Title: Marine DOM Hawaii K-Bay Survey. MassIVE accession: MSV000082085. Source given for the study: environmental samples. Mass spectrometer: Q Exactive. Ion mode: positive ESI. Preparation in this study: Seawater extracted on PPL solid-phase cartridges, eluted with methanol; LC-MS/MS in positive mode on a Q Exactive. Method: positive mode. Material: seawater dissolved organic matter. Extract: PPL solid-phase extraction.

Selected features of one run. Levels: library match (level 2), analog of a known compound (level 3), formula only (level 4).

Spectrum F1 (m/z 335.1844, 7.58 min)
81.070 : 1987 = C6H9+
93.070 : 2747 = C7H9+
95.086 : 2230 = C7H11+
107.086 : 2146 = C8H11+
109.101 : 1798 = C8H13+
119.086 : 2234 = C9H11+
121.101 : 1892 = C9H13+
133.101 : 1888 = C10H13+
143.118 : 3633
149.096 : 2000 = C10H13O+ loss of C9H14O4
173.096 : 1714 = C12H13O+ loss of C7H14O4
173.132 : 1855 = C13H17+ loss of C6H10O5
229.123 : 1696 = C15H17O2+ loss of C4H10O3
271.170 : 2871 = C18H23O2+ loss of CH2O2 + H2O
299.164 : 1855 = C19H23O3+ loss of 2 H2O
317.174 : 4287 = C19H25O4+ loss of H2O
319.154 : 1747 = C18H23O5+ loss of CH4
335.184 : 10000 = C19H27O5+ precursor
Assignment: Ion formula C19H27O5+; adduct and structure open. (p = 0.91)

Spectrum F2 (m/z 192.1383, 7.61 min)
91.054 : 278 = C7H7+ (piece *c1cccc(C)c1)
100.076 : 651 = C5H10NO+ (piece *C(=O)N(CC)CC)
109.065 : 311 = C7H9O+ loss of C5H9N
119.049 : 10000 = C8H7O+ (piece *C(=O)c1cccc(C)c1)
120.052 : 1116
192.138 : 7173 = C12H18NO+ precursor
Assignment: Neutral formula C12H17NO ([M+H]+); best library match DEET, SMILES CCN(CC)C(=O)c1cccc(C)c1. Compound class: Benzenoids > Benzene and substituted derivatives.

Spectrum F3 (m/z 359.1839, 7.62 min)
83.049 : 1262 = C5H7O+
95.049 : 599 = C6H7O+
95.086 : 1548 = C7H11+
107.086 : 724 = C8H11+
109.101 : 756 = C8H13+
123.080 : 595 = C8H11O+
131.086 : 579 = C10H11+
133.102 : 671 = C10H13+
159.117 : 602 = C12H15+
161.096 : 732 = C11H13O+ loss of C10H14O4
195.117 : 550 = C15H15+ loss of C6H12O5
208.131 : 579
209.134 : 553 = C16H17+ loss of C5H10O5
319.154 : 681 = C18H23O5+ loss of C3H4
341.138 : 592
341.175 : 1211 = C21H25O4+ loss of H2O
342.173 : 601
359.184 : 10000 = C21H27O5+ precursor
Assignment: Ion formula probably C21H27O5+. (p = 0.71)

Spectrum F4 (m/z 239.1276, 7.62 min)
95.049 : 842 = C6H7O+ loss of C7H12O3
95.085 : 359
105.034 : 4617 = C7H5O+ loss of C6H14O3
106.037 : 447
107.085 : 334
113.060 : 703 = C6H9O2+ loss of C7H10O2
119.086 : 381
123.081 : 524 = C8H11O+ loss of C5H8O3
135.117 : 434 = C10H15+ loss of C3H4O4
149.060 : 350
163.076 : 10000 = C10H11O2+ loss of C3H8O2
163.112 : 401 = C11H15O+ loss of C2H4O3
164.079 : 629
179.106 : 502 = C11H15O2+ loss of C2H4O2
197.118 : 341
221.154 : 540
223.097 : 656 = C12H15O4+ loss of CH4
239.127 : 636 = C13H19O4+ precursor
Assignment: Ion C13H19O4+, likely [M+H]+ of C13H18O4; structure open. Likely class: Benzene and substituted derivatives. (p = 0.94)

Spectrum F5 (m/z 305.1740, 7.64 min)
81.070 : 909 = C6H9+
95.086 : 956 = C7H11+
109.065 : 1000 = C7H9O+ loss of C11H16O3
109.101 : 960 = C8H13+ loss of C10H12O4
119.086 : 1338 = C9H11+ loss of C9H14O4
133.101 : 584 = C10H13+ loss of C8H12O4
145.101 : 872 = C11H13+ loss of C7H12O4
149.096 : 984 = C10H13O+ loss of C8H12O3
159.117 : 891 = C12H15+ loss of C6H10O4
163.076 : 575 = C10H11O2+ loss of C8H14O2
171.117 : 1039 = C13H15+ loss of C5H10O4
199.113 : 812 = C14H15O+ loss of C4H10O3
241.159 : 983 = C17H21O+ loss of CH2O2 + H2O
259.170 : 1736 = C17H23O2+ loss of CH2O2
265.143 : 883 = C15H21O4+ loss of C3H4
287.163 : 1797 = C18H23O3+ loss of H2O
287.197 : 773
305.173 : 10000 = C18H25O4+ precursor
Assignment: Ion formula C18H25O4+; adduct and structure open. (p = 1.00)

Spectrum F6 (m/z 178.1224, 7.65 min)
88.022 : 122
91.054 : 1774 = C7H7+ loss of C4H9NO
93.070 : 289 = C7H9+ loss of C4H7NO
105.070 : 302 = C8H9+ loss of C3H7NO
107.086 : 545 = C8H11+ loss of C3H5NO
119.049 : 4792 = C8H7O+ loss of C3H9N
119.086 : 263 = C9H11+ loss of C2H5NO
120.053 : 451
121.065 : 206 = C8H9O+ loss of C3H7N
121.101 : 155
128.951 : 140
133.065 : 140
133.101 : 988 = C10H13+ loss of CH3NO
151.112 : 122
161.060 : 236
161.096 : 908 = C11H13O+ loss of NH3
172.956 : 142
178.123 : 10000 = C11H16NO+ precursor
Assignment: Ion formula C11H16NO+; adduct and structure open. (p = 1.00)

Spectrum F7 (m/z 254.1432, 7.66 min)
83.061 : 245 = C4H7N2+ loss of C7H13N3S
91.033 : 365 = C2H7N2S+ loss of C9H13N3
198.081 : 10000 = C7H12N5S+ (piece *Nc1nc(NC2CC2)nc(SC)n1)
199.084 : 941
214.120 : 1204
254.144 : 5615 = C11H20N5S+ precursor
Assignment: C11H19N5S, seen as [M+H]+. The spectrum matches Irgarol, CSc1nc(NC2CC2)nc(NC(C)(C)C)n1 (MSI level 2). Regioisomers cannot be ruled out by MS2.

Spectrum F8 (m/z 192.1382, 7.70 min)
91.054 : 255 = C7H7+ (piece *c1cccc(C)c1)
100.076 : 619 = C5H10NO+ (piece *C(=O)N(CC)CC)
109.065 : 298 = C7H9O+ loss of C5H9N
119.049 : 10000 = C8H7O+ (piece *C(=O)c1cccc(C)c1)
120.053 : 1099
192.138 : 7217 = C12H18NO+ precursor
Assignment: Level 2: DEET | C12H17NO | [M+H]+ | CCN(CC)C(=O)c1cccc(C)c1

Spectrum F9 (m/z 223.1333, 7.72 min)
93.070 : 9930 = C7H9+ loss of C6H10O3
95.086 : 6201 = C7H11+ loss of C6H8O3
99.044 : 8694 = C5H7O2+ loss of C8H12O
107.086 : 6467 = C8H11+ loss of C5H8O3
121.065 : 5415 = C8H9O+ loss of C5H10O2
121.101 : 7476 = C9H13+ loss of C4H6O3
135.117 : 5489 = C10H15+ loss of C3H4O3
149.023 : 5847
153.001 : 7245
155.975 : 5039
163.112 : 10000 = C11H15O+ loss of C2H4O2
164.106 : 5978
165.055 : 9328 = C9H9O3+ loss of C4H10
168.012 : 5978
176.981 : 5974
199.996 : 5882
205.159 : 4891
223.134 : 8013 = C13H19O3+ precursor
Assignment: Ion formula C13H19O3+; adduct and structure open. (p = 1.00)

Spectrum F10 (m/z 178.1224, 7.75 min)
81.070 : 116
88.022 : 133
91.054 : 1582 = C7H7+ loss of C4H9NO
92.058 : 140
105.070 : 262 = C8H9+ loss of C3H7NO
107.085 : 116
109.101 : 103
119.049 : 4968 = C8H7O+ loss of C3H9N
119.086 : 253 = C9H11+ loss of C2H5NO
120.053 : 543
121.102 : 196
133.065 : 337 = C9H9O+ loss of C2H7N
133.102 : 246 = C10H13+ loss of CH3NO
151.112 : 128
161.060 : 750
161.096 : 140
161.133 : 147
178.123 : 10000 = C11H16NO+ precursor
Assignment: Ion formula C11H16NO+; adduct and structure open. (p = 1.00)

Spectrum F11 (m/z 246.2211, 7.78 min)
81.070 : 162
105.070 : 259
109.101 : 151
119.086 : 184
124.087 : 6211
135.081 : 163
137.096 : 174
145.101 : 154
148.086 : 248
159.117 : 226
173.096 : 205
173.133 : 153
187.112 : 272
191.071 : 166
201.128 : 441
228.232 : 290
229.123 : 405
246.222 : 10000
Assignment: No confident match or formula.

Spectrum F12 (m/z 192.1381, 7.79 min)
91.054 : 263 = C7H7+ (piece *c1cccc(C)c1)
100.076 : 591 = C5H10NO+ (piece *C(=O)N(CC)CC)
109.065 : 292 = C7H9O+ loss of C5H9N
119.049 : 10000 = C8H7O+ (piece *C(=O)c1cccc(C)c1)
120.052 : 1112
192.138 : 7246 = C12H18NO+ precursor
Assignment: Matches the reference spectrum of DEET. Formula C12H17NO, ion [M+H]+, structure CCN(CC)C(=O)c1cccc(C)c1.

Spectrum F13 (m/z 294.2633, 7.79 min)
81.070 : 1747 = C6H9+
90.977 : 2013
95.086 : 2389 = C7H11+ loss of C8H25NO4
105.070 : 1750 = C8H9+ loss of C7H27NO4
107.086 : 2881 = C8H11+ loss of C7H25NO4
115.112 : 3347 = C7H15O+ loss of C8H21NO3
117.091 : 10000 = C6H13O2+ loss of C9H23NO2
121.101 : 4363 = C9H13+ loss of C6H23NO4
123.081 : 2059 = C8H11O+ loss of C7H25NO3
131.086 : 2512
149.096 : 3926
173.154 : 4358
175.133 : 3296
191.107 : 1969
249.206 : 7744 = C13H29O4+ loss of C2H7N
250.210 : 1752
277.143 : 2412
277.179 : 1793
Assignment: Ion C15H36NO4+, likely [M+NH4]+ of C15H32O4; structure open. Likely class: Organooxygen compounds. (p = 0.94)

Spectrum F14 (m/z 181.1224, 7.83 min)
81.070 : 301 = C6H9+ loss of C5H8O2
93.070 : 432 = C7H9+ loss of C4H8O2
95.049 : 292
95.086 : 638 = C7H11+ loss of C4H6O2
107.086 : 1054 = C8H11+ loss of C3H6O2
121.101 : 845 = C9H13+ loss of C2H4O2
123.081 : 316 = C8H11O+ loss of C3H6O
123.117 : 202
125.060 : 237 = C7H9O2+ loss of C4H8
135.117 : 2118 = C10H15+ loss of CH2O2
136.120 : 268
139.039 : 434
139.075 : 405 = C8H11O2+ loss of C3H6
140.068 : 234
145.101 : 458 = C11H13+ loss of 2 H2O
163.112 : 1732 = C11H15O+ loss of H2O
164.115 : 297
181.122 : 10000 = C11H17O2+ precursor
Assignment: Level 3: C11H16O2 | [M+H]+ | Dihydroactinidiolide or isomer | CC1(C)CCCC2(C)OC(=O)C=C12. Belongs to Organoheterocyclic compounds > Benzofurans.

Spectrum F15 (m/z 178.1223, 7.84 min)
88.022 : 122
91.054 : 1749 = C7H7+ loss of C4H9NO
92.058 : 145
95.049 : 112
105.070 : 112
107.086 : 117
119.049 : 4702 = C8H7O+ loss of C3H9N
119.086 : 231 = C9H11+ loss of C2H5NO
120.053 : 563
121.101 : 113
133.065 : 112
133.101 : 292 = C10H13+ loss of CH3NO
151.112 : 141
161.060 : 108
161.097 : 190 = C11H13O+ loss of NH3
161.133 : 124
178.123 : 10000 = C11H16NO+ precursor
Assignment: Ion formula C11H16NO+; adduct and structure open. (p = 1.00)

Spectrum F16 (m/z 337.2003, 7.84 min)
81.070 : 906 = C6H9+
95.086 : 837 = C7H11+
97.029 : 1997 = C5H5O2+
101.060 : 5781 = C5H9O2+
107.086 : 985 = C8H11+
109.101 : 832 = C8H13+
121.101 : 850 = C9H13+
133.101 : 1047 = C10H13+
145.101 : 886 = C11H13+ loss of C8H16O5
151.075 : 2554 = C9H11O2+ loss of C10H18O3
153.091 : 851 = C9H13O2+ loss of C10H16O3
179.094 : 2089
189.127 : 1345 = C13H17O+ loss of C6H12O4
207.138 : 1700 = C13H19O2+ loss of C6H10O3
217.122 : 865 = C14H17O2+ loss of C5H12O3
235.133 : 7246 = C14H19O3+ loss of C5H10O2
236.137 : 1306
337.200 : 10000 = C19H29O5+ precursor
Assignment: Ion formula C19H29O5+; adduct and structure open. (p = 0.99)

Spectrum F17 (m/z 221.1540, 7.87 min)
90.977 : 999
95.085 : 444 = C7H11+ loss of C7H10O2
105.070 : 434 = C8H9+ loss of C6H12O2
107.086 : 523 = C8H11+ loss of C6H10O2
119.049 : 741 = C8H7O+ loss of C6H14O
119.086 : 724 = C9H11+ loss of C5H10O2
121.101 : 469 = C9H13+ loss of C5H8O2
135.117 : 869 = C10H15+ loss of C4H6O2
161.097 : 847 = C11H13O+ loss of C3H8O
161.132 : 468 = C12H17+ loss of C2H4O2
163.039 : 784
163.076 : 479 = C10H11O2+ loss of C4H10
163.112 : 880 = C11H15O+ loss of C3H6O
177.128 : 438 = C12H17O+ loss of C2H4O
178.122 : 878
181.122 : 10000 = C11H17O2+ loss of C3H4
203.143 : 975 = C14H19O+ loss of H2O
221.154 : 1459 = C14H21O2+ precursor
Assignment: Ion formula C14H21O2+; adduct and structure open. (p = 1.00)

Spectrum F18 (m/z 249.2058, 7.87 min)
81.070 : 435 = C6H9+ loss of C7H20O4
97.101 : 398
99.081 : 1226 = C6H11O+ loss of C7H18O3
101.096 : 2446 = C6H13O+ loss of C7H16O3
107.086 : 369
115.076 : 498 = C6H11O2+ loss of C7H18O2
115.112 : 5059 = C7H15O+ loss of C6H14O3
116.115 : 479
117.091 : 10000 = C6H13O2+ loss of C7H16O2
118.094 : 881
122.109 : 308
173.154 : 2482 = C10H21O2+ loss of C3H8O2
174.157 : 418
175.133 : 638 = C9H19O3+ loss of C4H10O
203.143 : 267
231.139 : 283
233.190 : 570
249.205 : 439 = C13H29O4+ precursor
Assignment: Ion C13H29O4+, likely [M+H]+ of C13H28O4; structure open. Likely class: Organooxygen compounds. (p = 0.98)

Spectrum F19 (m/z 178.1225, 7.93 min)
91.054 : 1428 = C7H7+ loss of C4H9NO
92.058 : 114
107.086 : 101
119.049 : 4954 = C8H7O+ loss of C3H9N
119.085 : 204 = C9H11+ loss of C2H5NO
120.053 : 437
121.101 : 118
128.951 : 107
133.101 : 223 = C10H13+ loss of CH3NO
161.096 : 175
161.133 : 161
178.123 : 10000 = C11H16NO+ precursor
Assignment: Ion formula C11H16NO+; adduct and structure open. (p = 1.00)

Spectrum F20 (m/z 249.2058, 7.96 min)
97.101 : 982 = C7H13+ loss of C6H16O4
101.096 : 438 = C6H13O+ loss of C7H16O3
115.112 : 10000 = C7H15O+ loss of C6H14O3
116.115 : 1041
117.091 : 5659 = C6H13O2+ loss of C7H16O2
118.094 : 406
173.154 : 5312 = C10H21O2+ loss of C3H8O2
174.157 : 863
249.206 : 375 = C13H29O4+ precursor
Assignment: Ion C13H29O4+, likely [M+H]+ of C13H28O4; structure open. Likely class: Organooxygen compounds. (p = 0.98).
Possible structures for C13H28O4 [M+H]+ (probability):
  Tri(propylene glycol) butyl ether, CCCCOCC(C)OCC(C)OCC(C)O 30%
  2-[2-(2-butoxypropoxy)propoxy]propan-1-ol, CCCCOC(C)COC(C)COC(C)CO 8%
  1-[1-(2-butoxypropoxy)propan-2-yloxy]propan-2-ol, CCCCOC(C)COCC(C)OCC(C)O 4%
  none of these 58%

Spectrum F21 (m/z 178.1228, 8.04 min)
81.070 : 112
91.054 : 1659 = C7H7+ loss of C4H9NO
92.057 : 162
93.070 : 108
105.034 : 205
105.070 : 179
119.049 : 5132 = C8H7O+ loss of C3H9N
119.085 : 178
120.053 : 539
128.951 : 113
133.101 : 220 = C10H13+ loss of CH3NO
150.038 : 197
161.096 : 117
161.133 : 149
178.123 : 10000 = C11H16NO+ precursor
Assignment: Ion formula C11H16NO+; adduct and structure open. (p = 1.00)

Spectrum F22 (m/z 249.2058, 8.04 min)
97.101 : 997 = C7H13+ loss of C6H16O4
99.080 : 211
101.096 : 431 = C6H13O+ loss of C7H16O3
115.112 : 10000 = C7H15O+ loss of C6H14O3
116.115 : 868
117.091 : 2786 = C6H13O2+ loss of C7H16O2
118.095 : 247
122.109 : 221
173.154 : 3960 = C10H21O2+ loss of C3H8O2
174.157 : 640
249.207 : 247 = C13H29O4+ precursor
Assignment: Ion C13H29O4+, likely [M+H]+ of C13H28O4; structure open. Likely class: Organooxygen compounds. (p = 0.97).
Possible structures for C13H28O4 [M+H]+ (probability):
  Tri(propylene glycol) butyl ether, CCCCOCC(C)OCC(C)OCC(C)O 30%
  2-[2-(2-butoxypropoxy)propoxy]propan-1-ol, CCCCOC(C)COC(C)COC(C)CO 8%
  1-[1-(2-butoxypropoxy)propan-2-yloxy]propan-2-ol, CCCCOC(C)COCC(C)OCC(C)O 4%
  none of these 58%

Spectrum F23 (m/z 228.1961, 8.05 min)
81.070 : 5024 = C6H9+ loss of C7H17NO2
83.086 : 3752 = C6H11+ loss of C7H15NO2
93.070 : 1532 = C7H9+ loss of C6H17NO2
95.086 : 10000 = C7H11+ loss of C6H15NO2
97.101 : 2771 = C7H13+ loss of C6H13NO2
107.086 : 1233 = C8H11+ loss of C5H15NO2
109.101 : 6514 = C8H13+ loss of C5H13NO2
111.080 : 1342 = C7H11O+ loss of C6H15NO
119.086 : 2086 = C9H11+ loss of C4H15NO2
123.117 : 1107 = C9H15+ loss of C4H11NO2
133.101 : 2703 = C10H13+ loss of C3H13NO2
147.117 : 1132 = C11H15+ loss of C2H11NO2
151.148 : 1237 = C11H19+ loss of C2H7NO2
175.148 : 6914 = C13H19+ loss of 2 H2O + NH3
176.152 : 1316
193.159 : 2686 = C13H21O+ loss of H2O + NH3
212.066 : 4851
228.196 : 1030 = C13H26NO2+ precursor
Assignment: Ion formula C13H26NO2+; adduct and structure open. Likely class: Fatty Acyls. (p = 1.00)

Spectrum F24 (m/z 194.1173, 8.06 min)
81.070 : 154
93.070 : 164
95.086 : 145
107.049 : 544 = C7H7O+ loss of C4H9NO
107.086 : 282 = C8H11+ loss of C3H5NO2
111.080 : 119
121.065 : 119
121.101 : 170
135.044 : 5840 = C8H7O2+ loss of C3H9N
135.117 : 226
136.047 : 697
149.096 : 125
149.133 : 169
163.039 : 126
165.091 : 162
177.128 : 126
177.164 : 158
194.118 : 10000 = C11H16NO2+ precursor
Assignment: Ion formula C11H16NO2+; adduct and structure open. (p = 0.99)

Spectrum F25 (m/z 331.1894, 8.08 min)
81.070 : 1783 = C6H9+
93.070 : 1555 = C7H9+
95.085 : 2123 = C7H11+
107.086 : 1599 = C8H11+
113.096 : 1631 = C7H13O+
121.101 : 2368 = C9H13+
133.101 : 1467 = C10H13+ loss of C10H14O4
135.080 : 1188 = C9H11O+ loss of C11H16O3
139.112 : 1447 = C9H15O+ loss of C11H12O3
147.117 : 1385 = C11H15+ loss of C9H12O4
203.107 : 5225 = C13H15O2+ loss of C7H12O2
267.174 : 1281 = C19H23O+ loss of CH2O2 + H2O
277.216 : 2671
285.185 : 1504 = C19H25O2+ loss of CH2O2
290.181 : 2255
295.227 : 3755
313.180 : 1348 = C20H25O3+ loss of H2O
331.189 : 10000 = C20H27O4+ precursor
Assignment: Ion formula C20H27O4+; adduct and structure open. (p = 0.99)

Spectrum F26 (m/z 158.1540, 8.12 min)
102.091 : 4041 = C5H12NO+ loss of C4H8
103.095 : 275
116.107 : 125
125.003 : 90
158.154 : 10000 = C9H20NO+ precursor
Assignment: Ion C9H20NO+, likely [M+H]+ of C9H19NO; structure open. (p = 0.99).
Possible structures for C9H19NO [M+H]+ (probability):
  N-(2-methylpropyl)pentanamide, CCCCC(=O)NCC(C)C 6%
  N,N-dibutylformamide, CCCCN(C=O)CCCC 3%
  3-methyl-N-(2-methylpropyl)butanamide, CC(C)CNC(=O)CC(C)C 3%
  none of these 88%

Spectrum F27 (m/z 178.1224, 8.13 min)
88.022 : 120
91.054 : 1527 = C7H7+ loss of C4H9NO
92.058 : 159
105.034 : 348 = C7H5O+ loss of C4H11N
105.070 : 113
109.101 : 125
119.049 : 4834 = C8H7O+ loss of C3H9N
119.086 : 136
120.052 : 441
133.101 : 165
151.112 : 98
161.097 : 156
178.123 : 10000 = C11H16NO+ precursor
Assignment: Ion formula C11H16NO+; adduct and structure open. (p = 1.00)

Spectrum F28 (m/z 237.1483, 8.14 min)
81.070 : 2615 = C6H9+ loss of C8H12O3
93.070 : 2474 = C7H9+ loss of C7H12O3
95.086 : 3083 = C7H11+ loss of C7H10O3
99.044 : 3657 = C5H7O2+ loss of C9H14O
107.086 : 3545 = C8H11+ loss of C6H10O3
109.101 : 4299 = C8H13+ loss of C6H8O3
121.101 : 3049 = C9H13+ loss of C5H8O3
123.081 : 5547 = C8H11O+ loss of C6H10O2
133.101 : 2722 = C10H13+ loss of C4H8O3
149.132 : 2830 = C11H17+ loss of C3H4O3
159.117 : 3501 = C12H15+ loss of C2H6O3
163.039 : 3792
173.133 : 2595 = C13H17+ loss of CH2O2 + H2O
177.128 : 4065 = C12H17O+ loss of C2H4O2
179.107 : 10000 = C11H15O2+ loss of C3H6O
191.143 : 3303 = C13H19O+ loss of CH2O2
219.138 : 3660 = C14H19O2+ loss of H2O
237.149 : 8594 = C14H21O3+ precursor
Assignment: Ion formula C14H21O3+; adduct and structure open. (p = 1.00).
Possible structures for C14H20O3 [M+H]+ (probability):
  CC(=O)C=C(C)C12OOC(C=C1C)CC2(C)C 19%
  CC(=O)C=C(C)C12OC1(C)C1OC1CC2(C)C 5%
  none of these 76%

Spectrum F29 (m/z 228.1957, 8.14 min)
81.070 : 4138 = C6H9+ loss of C7H17NO2
83.086 : 3850 = C6H11+ loss of C7H15NO2
93.070 : 1282 = C7H9+ loss of C6H17NO2
95.086 : 10000 = C7H11+ loss of C6H15NO2
97.101 : 2568 = C7H13+ loss of C6H13NO2
107.086 : 980 = C8H11+ loss of C5H15NO2
109.101 : 6396 = C8H13+ loss of C5H13NO2
111.081 : 966 = C7H11O+ loss of C6H15NO
119.086 : 1875 = C9H11+ loss of C4H15NO2
133.101 : 2258 = C10H13+ loss of C3H13NO2
137.096 : 956
147.117 : 1218 = C11H15+ loss of C2H11NO2
151.148 : 1158 = C11H19+ loss of C2H7NO2
175.148 : 6387 = C13H19+ loss of 2 H2O + NH3
176.152 : 1152
193.159 : 2467 = C13H21O+ loss of H2O + NH3
212.066 : 4863
228.196 : 985 = C13H26NO2+ precursor
Assignment: Ion formula C13H26NO2+; adduct and structure open. (p = 1.00)
